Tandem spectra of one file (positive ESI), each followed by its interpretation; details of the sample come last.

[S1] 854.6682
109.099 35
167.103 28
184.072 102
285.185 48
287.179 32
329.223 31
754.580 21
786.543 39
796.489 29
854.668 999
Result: Formula only (level 4): ion C49H93NO8P+; adduct uncertain. It comes off at 809 s.
Peaks: 285.185 = C19H25O2+; 287.179 = C22H23+; 329.223 = C18H34O3P+; 854.668 = C49H93NO8P+ precursor

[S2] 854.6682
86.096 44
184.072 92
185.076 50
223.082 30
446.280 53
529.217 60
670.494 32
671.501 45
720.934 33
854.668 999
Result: Precursor ion composition C49H93NO8P+; no structure assigned. It comes off at 813 s.
Peaks: 86.096 = C5H12N+; 446.280 = C26H41NO3P+; 670.494 = C38H71O7P+•; 671.501 = C38H72O7P+; 854.668 = C49H93NO8P+ precursor

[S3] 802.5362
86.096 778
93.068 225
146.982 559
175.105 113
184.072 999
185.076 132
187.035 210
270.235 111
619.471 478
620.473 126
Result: Ion formula C44H78NNaO8P+; adduct and structure open. Confidence 0.97. It comes off at 815 s.
Peaks: 86.096 = C5H12N+; 146.982 = C2H5NaO4P+

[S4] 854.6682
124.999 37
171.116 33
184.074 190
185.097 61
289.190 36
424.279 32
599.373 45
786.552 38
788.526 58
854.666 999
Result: Formula only (level 4): ion C49H93NO8P+; adduct uncertain. It comes off at 815 s.
Peaks: 124.999 = C2H6O4P+; 171.116 = C13H15+; 185.097 = C13H13O+; 599.373 = C32H56O8P+; 854.666 = C49H93NO8P+ precursor

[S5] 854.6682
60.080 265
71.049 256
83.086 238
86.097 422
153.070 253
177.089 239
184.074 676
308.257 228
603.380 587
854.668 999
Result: The ion is best explained as C49H93NO8P+. It comes off at 816 s.
Peaks: 60.080 = C3H10N+; 71.049 = C4H7O+; 83.086 = C6H11+; 86.097 = C5H12N+; 153.070 = C12H9+; 308.257 = C19H34NO2+; 854.668 = C49H93NO8P+ precursor

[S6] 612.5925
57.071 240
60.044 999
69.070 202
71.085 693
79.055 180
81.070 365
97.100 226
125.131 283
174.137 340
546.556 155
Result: Ion formula C38H78NO4+; adduct and structure open. Confidence 0.95. It comes off at 819 s.
Peaks: 57.071 = C4H9+; 69.070 = C5H9+; 71.085 = C5H11+; 81.070 = C6H9+

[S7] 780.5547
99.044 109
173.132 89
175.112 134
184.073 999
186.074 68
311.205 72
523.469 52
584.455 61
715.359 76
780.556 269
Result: PC 36:5, C44H78NO8P, [M+H]+; phosphatidylcholine by its class-specific fragments. Only the total of carbons and double bonds is known. It comes off at 820 s.
Peaks: 99.044 = C5H7O2+; 173.132 = C13H17+; 175.112 = C12H15O+; 523.469 = C33H63O4+; 780.556 = C44H79NO8P+ precursor

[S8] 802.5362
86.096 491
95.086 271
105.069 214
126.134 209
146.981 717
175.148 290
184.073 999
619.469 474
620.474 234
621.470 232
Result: Ion formula C44H78NNaO8P+; adduct and structure open. Class: Glycerophospholipids. Confidence 0.97. It comes off at 820 s.
Peaks: 86.096 = C5H12N+; 95.086 = C7H11+; 146.981 = C2H5NaO4P+; 175.148 = C13H19+

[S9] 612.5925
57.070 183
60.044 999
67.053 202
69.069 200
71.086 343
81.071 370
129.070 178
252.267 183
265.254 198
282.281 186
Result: Ion formula C38H78NO4+; adduct and structure open. Confidence 0.96. It comes off at 821 s.
Peaks: 57.070 = C4H9+; 71.086 = C5H11+; 129.070 = C10H9+; 252.267 = C17H34N+

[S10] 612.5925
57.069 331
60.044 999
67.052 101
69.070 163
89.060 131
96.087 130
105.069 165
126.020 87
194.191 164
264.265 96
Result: C38H78NO4+; most likely C38H77NO4 as [M+H]+. No structure assigned. Confidence 0.94. It comes off at 821 s.
Peaks: 57.069 = C4H9+; 60.044 = C2H6NO+; 69.070 = C5H9+; 105.069 = C8H9+; 194.191 = C13H24N+

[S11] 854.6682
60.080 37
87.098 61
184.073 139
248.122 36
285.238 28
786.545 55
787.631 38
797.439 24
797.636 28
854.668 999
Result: Formula only (level 4): ion C49H93NO8P+; adduct uncertain. It comes off at 821 s.
Peaks: 60.080 = C3H10N+; 854.668 = C49H93NO8P+ precursor

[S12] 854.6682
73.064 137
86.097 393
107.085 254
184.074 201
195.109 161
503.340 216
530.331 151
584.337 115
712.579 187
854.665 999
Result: Level 4: C49H93NO8P+. It comes off at 822 s.
Peaks: 73.064 = C4H9O+; 86.097 = C5H12N+; 107.085 = C8H11+; 854.665 = C49H93NO8P+ precursor

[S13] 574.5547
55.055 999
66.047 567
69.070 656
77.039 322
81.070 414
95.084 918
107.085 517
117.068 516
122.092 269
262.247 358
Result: Ion formula C38H72NO2+; adduct and structure open. Confidence 0.96. It comes off at 822 s.
Peaks: 55.055 = C4H7+; 69.070 = C5H9+; 77.039 = C6H5+; 81.070 = C6H9+; 107.085 = C8H11+

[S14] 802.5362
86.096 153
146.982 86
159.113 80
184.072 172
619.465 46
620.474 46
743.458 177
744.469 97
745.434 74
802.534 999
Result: Ion formula C44H78NNaO8P+; adduct and structure open. Class: Glycerophospholipids. Confidence 0.96. It comes off at 825 s.
Peaks: 86.096 = C5H12N+; 146.982 = C2H5NaO4P+; 620.474 = C35H68NNaO4P+; 743.458 = C41H69NaO8P+ (loss of C3H9N); 744.469 = C41H70NaO8P+•; 802.534 = C44H78NNaO8P+ precursor

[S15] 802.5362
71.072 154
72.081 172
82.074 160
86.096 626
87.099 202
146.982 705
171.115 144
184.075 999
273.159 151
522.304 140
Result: Ion formula C44H78NNaO8P+; adduct and structure open. Another ion of the same compound would help confirm this. Confidence 0.96. It comes off at 825 s.
Peaks: 72.081 = C4H10N+; 86.096 = C5H12N+; 146.982 = C2H5NaO4P+; 273.159 = C12H27NaO3P+

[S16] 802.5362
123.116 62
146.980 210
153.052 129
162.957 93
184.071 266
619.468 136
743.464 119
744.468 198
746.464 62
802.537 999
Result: Ion formula C44H78NNaO8P+; adduct and structure open. Class: Glycerophospholipids. Another ion of the same compound would help confirm this. Confidence 0.97. It comes off at 826 s.
Peaks: 123.116 = C9H15+; 153.052 = C6H10NaO3+; 743.464 = C41H69NaO8P+ (loss of C3H9N); 744.468 = C41H70NaO8P+•; 802.537 = C44H78NNaO8P+ precursor

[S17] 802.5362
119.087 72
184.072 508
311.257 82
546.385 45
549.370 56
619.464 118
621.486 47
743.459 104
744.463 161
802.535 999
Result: Ion formula C44H78NNaO8P+; adduct and structure open. Another ion of the same compound would help confirm this. Confidence 0.98. It comes off at 828 s.
Peaks: 743.459 = C41H69NaO8P+ (loss of C3H9N); 802.535 = C44H78NNaO8P+ precursor

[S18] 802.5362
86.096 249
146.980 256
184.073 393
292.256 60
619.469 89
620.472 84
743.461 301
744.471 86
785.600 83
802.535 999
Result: Ion formula C44H78NNaO8P+; adduct and structure open. Confidence 0.96. It comes off at 830 s.
Peaks: 86.096 = C5H12N+; 743.461 = C41H69NaO8P+ (loss of C3H9N); 744.471 = C41H70NaO8P+•; 802.535 = C44H78NNaO8P+ precursor

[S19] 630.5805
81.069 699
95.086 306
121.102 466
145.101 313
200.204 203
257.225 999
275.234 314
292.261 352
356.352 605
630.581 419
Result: Best formula C41H75NO3 as [M+H]+; not identified further. It comes off at 832 s.
Peaks: 81.069 = C6H9+; 95.086 = C7H11+; 121.102 = C9H13+; 145.101 = C11H13+; 257.225 = C19H29+; 356.352 = C22H46NO2+; 630.581 = C41H76NO3+ precursor

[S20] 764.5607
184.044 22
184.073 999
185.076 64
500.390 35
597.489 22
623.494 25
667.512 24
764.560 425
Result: ether phosphatidylcholine; PC O-36:6; C44H78NO7P; [M+H]+. Only the total of carbons and double bonds is known. It comes off at 836 s.

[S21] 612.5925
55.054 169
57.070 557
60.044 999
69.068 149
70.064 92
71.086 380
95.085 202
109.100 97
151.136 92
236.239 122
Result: [M+H]+ of Cer 38:0;O3, C38H77NO4. Confidence 0.92. It comes off at 841 s.
Peaks: 55.054 = C4H7+; 57.070 = C4H9+; 60.044 = C2H6NO+; 70.064 = C4H8N+; 71.086 = C5H11+; 95.085 = C7H11+; 109.100 = C8H13+

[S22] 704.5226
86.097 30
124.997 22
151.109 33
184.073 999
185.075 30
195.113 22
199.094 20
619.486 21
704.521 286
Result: phosphatidylcholine; PC 30:1; C38H74NO8P; [M+H]+. It comes off at 841 s.

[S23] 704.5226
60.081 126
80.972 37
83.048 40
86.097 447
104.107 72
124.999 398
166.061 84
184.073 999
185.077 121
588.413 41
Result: PC 30:1, C38H74NO8P, [M+H]+; phosphatidylcholine by its class-specific fragments. Only the total of carbons and double bonds is known. It comes off at 841 s.
Peaks: 60.081 = C3H10N+; 86.097 = C5H12N+; 104.107 = C5H14NO+; 124.999 = C2H6O4P+

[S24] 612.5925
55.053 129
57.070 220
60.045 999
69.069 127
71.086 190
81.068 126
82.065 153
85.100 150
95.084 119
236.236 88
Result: [M+H]+ of Cer 38:0;O3, C38H77NO4. Confidence 0.94. It comes off at 842 s.
Peaks: 55.053 = C4H7+; 57.070 = C4H9+; 60.045 = C2H6NO+; 69.069 = C5H9+; 71.086 = C5H11+; 82.065 = C5H8N+; 85.100 = C6H13+

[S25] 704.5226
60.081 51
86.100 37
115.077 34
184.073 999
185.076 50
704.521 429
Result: PC 30:1, C38H74NO8P, [M+H]+; phosphatidylcholine by its class-specific fragments. It comes off at 842 s.
Peaks: 60.081 = C3H10N+; 704.521 = C38H75NO8P+ precursor

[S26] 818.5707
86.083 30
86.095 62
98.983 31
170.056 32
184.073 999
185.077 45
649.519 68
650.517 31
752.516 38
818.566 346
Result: Ion formula C47H81NO8P+; adduct and structure open. Class: Glycerophospholipids. Confidence 0.94. It comes off at 843 s.
Peaks: 86.095 = C5H12N+; 818.566 = C47H81NO8P+ precursor

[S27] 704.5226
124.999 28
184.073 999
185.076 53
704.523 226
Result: Level 3: PC 30:1 | C38H74NO8P | [M+H]+. It comes off at 844 s.

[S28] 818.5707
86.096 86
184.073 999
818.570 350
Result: Ion formula C47H81NO8P+; adduct and structure open. Confidence 0.94. It comes off at 845 s.
Peaks: 86.096 = C5H12N+; 818.570 = C47H81NO8P+ precursor

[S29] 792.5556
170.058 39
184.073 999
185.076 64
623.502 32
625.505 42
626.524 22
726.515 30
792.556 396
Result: Ion formula C45H79NO8P+; adduct and structure open. Confidence 0.97. It comes off at 845 s.

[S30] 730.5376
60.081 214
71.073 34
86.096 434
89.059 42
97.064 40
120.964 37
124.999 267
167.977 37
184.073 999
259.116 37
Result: phosphatidylcholine; PC 32:2; C40H76NO8P; [M+H]+. It comes off at 846 s.
Peaks: 60.081 = C3H10N+; 86.096 = C5H12N+; 97.064 = C6H9O+; 124.999 = C2H6O4P+

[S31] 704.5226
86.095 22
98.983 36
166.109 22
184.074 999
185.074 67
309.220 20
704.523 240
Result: [M+H]+ of PC 30:1, C38H74NO8P (rule-based lipid annotation). Sum composition; the individual chains are not resolved. It comes off at 846 s.

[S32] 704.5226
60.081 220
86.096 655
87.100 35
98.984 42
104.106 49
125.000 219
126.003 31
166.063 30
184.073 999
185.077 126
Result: Lipid: PC 30:1 (C38H74NO8P, [M+H]+). Sum composition; the individual chains are not resolved. It comes off at 846 s.
Peaks: 60.081 = C3H10N+; 86.096 = C5H12N+; 98.984 = H4O4P+; 125.000 = C2H6O4P+

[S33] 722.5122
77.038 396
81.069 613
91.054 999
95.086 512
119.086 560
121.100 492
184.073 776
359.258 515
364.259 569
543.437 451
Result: Ion formula C41H73NO7P+; adduct and structure open. Class: Glycerophospholipids. Confidence 0.99. It comes off at 847 s.
Peaks: 77.038 = C6H5+; 81.069 = C6H9+; 91.054 = C7H7+; 95.086 = C7H11+; 119.086 = C9H11+; 121.100 = C9H13+; 359.258 = C23H35O3+; 364.259 = C18H39NO4P+; 543.437 = C35H59O4+

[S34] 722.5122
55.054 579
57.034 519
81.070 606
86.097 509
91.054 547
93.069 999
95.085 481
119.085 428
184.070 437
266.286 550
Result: Ion formula C41H73NO7P+; adduct and structure open. Class: Glycerophospholipids. Confidence 0.91. It comes off at 847 s.
Peaks: 55.054 = C4H7+; 57.034 = C3H5O+; 81.070 = C6H9+; 86.097 = C5H12N+; 91.054 = C7H7+; 93.069 = C7H9+; 95.085 = C7H11+; 119.085 = C9H11+

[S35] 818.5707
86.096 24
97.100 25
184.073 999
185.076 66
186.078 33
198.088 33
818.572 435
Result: Ion formula C47H81NO8P+; adduct and structure open. Class: Glycerophospholipids. Confidence 0.94. It comes off at 848 s.

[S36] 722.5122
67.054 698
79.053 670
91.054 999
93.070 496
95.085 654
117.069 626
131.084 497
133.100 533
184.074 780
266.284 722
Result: Ion formula C41H73NO7P+; adduct and structure open. Confidence 1.00. It comes off at 849 s.
Peaks: 67.054 = C5H7+; 79.053 = C6H7+; 91.054 = C7H7+; 93.070 = C7H9+; 95.085 = C7H11+; 117.069 = C9H9+; 133.100 = C10H13+; 266.284 = C18H36N+

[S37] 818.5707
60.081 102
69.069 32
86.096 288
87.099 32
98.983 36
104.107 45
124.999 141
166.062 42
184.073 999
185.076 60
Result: Ion formula C47H81NO8P+; adduct and structure open. Confidence 0.94. It comes off at 849 s.
Peaks: 60.081 = C3H10N+; 86.096 = C5H12N+; 104.107 = C5H14NO+; 124.999 = C2H6O4P+; 166.062 = C5H13NO3P+

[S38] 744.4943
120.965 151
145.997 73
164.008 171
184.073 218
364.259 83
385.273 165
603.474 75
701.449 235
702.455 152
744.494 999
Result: Ion formula C41H72NNaO7P+; adduct and structure open. Another ion of the same compound would help confirm this. Confidence 0.95. It comes off at 852 s.
Peaks: 145.997 = C2H6NNaO3P+; 164.008 = C2H8NNaO4P+; 603.474 = C39H64NaO3+; 701.449 = C39H67NaO7P+ (loss of C2H5N); 702.455 = C39H68NaO7P+•; 744.494 = C41H72NNaO7P+ precursor

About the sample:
Sample origin: Tunicata
MS platform: 6545 Q-TOF LC/MS
Preparation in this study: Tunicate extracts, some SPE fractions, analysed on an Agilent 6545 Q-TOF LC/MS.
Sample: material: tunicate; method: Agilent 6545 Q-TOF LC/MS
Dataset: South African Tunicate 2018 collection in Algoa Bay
